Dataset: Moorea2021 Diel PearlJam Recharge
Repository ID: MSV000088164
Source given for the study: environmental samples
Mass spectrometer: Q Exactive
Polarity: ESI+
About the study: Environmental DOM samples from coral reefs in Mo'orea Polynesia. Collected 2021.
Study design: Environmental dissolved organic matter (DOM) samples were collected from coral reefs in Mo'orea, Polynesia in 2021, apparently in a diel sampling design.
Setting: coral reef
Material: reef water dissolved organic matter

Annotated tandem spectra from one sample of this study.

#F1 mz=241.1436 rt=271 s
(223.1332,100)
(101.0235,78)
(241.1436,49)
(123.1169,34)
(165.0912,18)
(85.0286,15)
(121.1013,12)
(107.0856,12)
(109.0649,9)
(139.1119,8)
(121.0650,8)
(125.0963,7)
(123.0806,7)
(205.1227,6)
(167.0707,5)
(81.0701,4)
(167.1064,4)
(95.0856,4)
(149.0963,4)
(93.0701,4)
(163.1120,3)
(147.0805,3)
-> C13H21O4+; most likely C13H20O4 as [M+H]+. No structure assigned.

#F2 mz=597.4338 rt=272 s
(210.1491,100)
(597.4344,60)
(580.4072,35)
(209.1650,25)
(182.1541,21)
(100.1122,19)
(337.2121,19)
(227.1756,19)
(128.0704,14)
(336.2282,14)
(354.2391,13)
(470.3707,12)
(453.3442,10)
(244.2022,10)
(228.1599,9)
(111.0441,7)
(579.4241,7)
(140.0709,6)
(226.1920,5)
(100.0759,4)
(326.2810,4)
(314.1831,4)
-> C30H57N6O6+; most likely C30H56N6O6 as [M+H]+. No structure assigned. Class: Fatty Acyls.
Chance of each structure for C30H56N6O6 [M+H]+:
  NC(=O)CCCCC(=O)NCCCCCCNC(=O)CCCCC(=O)NCCCCCCNC(=O)CCCCC(N)=O (in silico), p=0.14
  not listed, p=0.86

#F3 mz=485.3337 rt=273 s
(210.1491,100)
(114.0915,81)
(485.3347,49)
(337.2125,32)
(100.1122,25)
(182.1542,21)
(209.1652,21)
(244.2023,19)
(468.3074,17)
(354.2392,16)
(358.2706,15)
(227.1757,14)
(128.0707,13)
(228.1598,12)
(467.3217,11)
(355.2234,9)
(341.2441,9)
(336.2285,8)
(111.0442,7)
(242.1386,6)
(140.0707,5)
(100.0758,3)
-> C24H45N4O6+; most likely C24H44N4O6 as [M+H]+. No structure assigned. Class: Fatty Acyls.

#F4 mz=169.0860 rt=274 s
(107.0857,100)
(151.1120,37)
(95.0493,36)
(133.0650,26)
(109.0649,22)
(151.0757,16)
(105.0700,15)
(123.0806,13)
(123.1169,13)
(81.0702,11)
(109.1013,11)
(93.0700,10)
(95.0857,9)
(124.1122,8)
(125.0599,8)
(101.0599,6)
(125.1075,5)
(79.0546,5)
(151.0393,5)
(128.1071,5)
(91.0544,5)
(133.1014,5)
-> Fragment formulas: 133.0650 C9H9O+, 109.0649 C7H9O+, 107.0857 C8H11+, 95.0493 C6H7O+. C9H13O3+; most likely C9H12O3 as [M+H]+. No structure assigned.

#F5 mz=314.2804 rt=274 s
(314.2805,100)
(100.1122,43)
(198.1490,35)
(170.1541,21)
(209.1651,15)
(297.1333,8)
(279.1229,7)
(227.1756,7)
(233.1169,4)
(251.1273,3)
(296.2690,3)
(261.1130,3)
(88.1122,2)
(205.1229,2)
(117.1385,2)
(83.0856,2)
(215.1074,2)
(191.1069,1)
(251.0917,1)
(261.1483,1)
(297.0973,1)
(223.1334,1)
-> C17H36N3O2+; most likely C17H35N3O2 as [M+H]+. No structure assigned.
Chance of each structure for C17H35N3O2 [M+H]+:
  CCCCCNC(=O)CCCCC(=O)NCCCCCCN (in silico), p=0.20
  not listed, p=0.80

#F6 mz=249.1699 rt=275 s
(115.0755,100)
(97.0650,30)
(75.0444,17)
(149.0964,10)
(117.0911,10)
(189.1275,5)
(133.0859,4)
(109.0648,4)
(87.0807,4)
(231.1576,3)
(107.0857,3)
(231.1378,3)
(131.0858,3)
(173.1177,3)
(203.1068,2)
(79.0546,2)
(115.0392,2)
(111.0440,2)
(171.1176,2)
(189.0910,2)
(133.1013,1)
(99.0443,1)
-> Peaks explained: 115.0755 C6H11O2+, 97.0650 C6H9O+. C12H25O5+; most likely C12H24O5 as [M+H]+. No structure assigned.

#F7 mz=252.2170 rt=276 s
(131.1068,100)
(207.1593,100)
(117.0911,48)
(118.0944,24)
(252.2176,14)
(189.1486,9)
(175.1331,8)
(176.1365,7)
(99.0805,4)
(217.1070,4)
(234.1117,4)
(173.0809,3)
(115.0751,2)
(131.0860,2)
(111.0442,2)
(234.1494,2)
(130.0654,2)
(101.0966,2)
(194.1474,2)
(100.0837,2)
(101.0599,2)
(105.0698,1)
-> C12H30NO4+; most likely C12H26O4 as [M+NH4]+. No structure assigned. Class: Organooxygen compounds.

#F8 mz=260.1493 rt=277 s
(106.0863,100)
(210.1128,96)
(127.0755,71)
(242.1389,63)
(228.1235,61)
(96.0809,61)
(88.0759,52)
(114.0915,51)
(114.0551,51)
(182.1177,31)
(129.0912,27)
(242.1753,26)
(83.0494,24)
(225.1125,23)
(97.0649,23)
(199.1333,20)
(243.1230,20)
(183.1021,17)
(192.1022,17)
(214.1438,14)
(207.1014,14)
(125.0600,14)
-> Fragments: 242.1389 C12H20NO4+, 228.1235 C11H18NO4+, 210.1128 C11H16NO3+, 127.0755 C7H11O2+, 106.0863 C4H12NO2+, 96.0809 C6H10N+. C12H22NO5+; most likely C12H21NO5 as [M+H]+. No structure assigned. Class: Fatty Acyls.
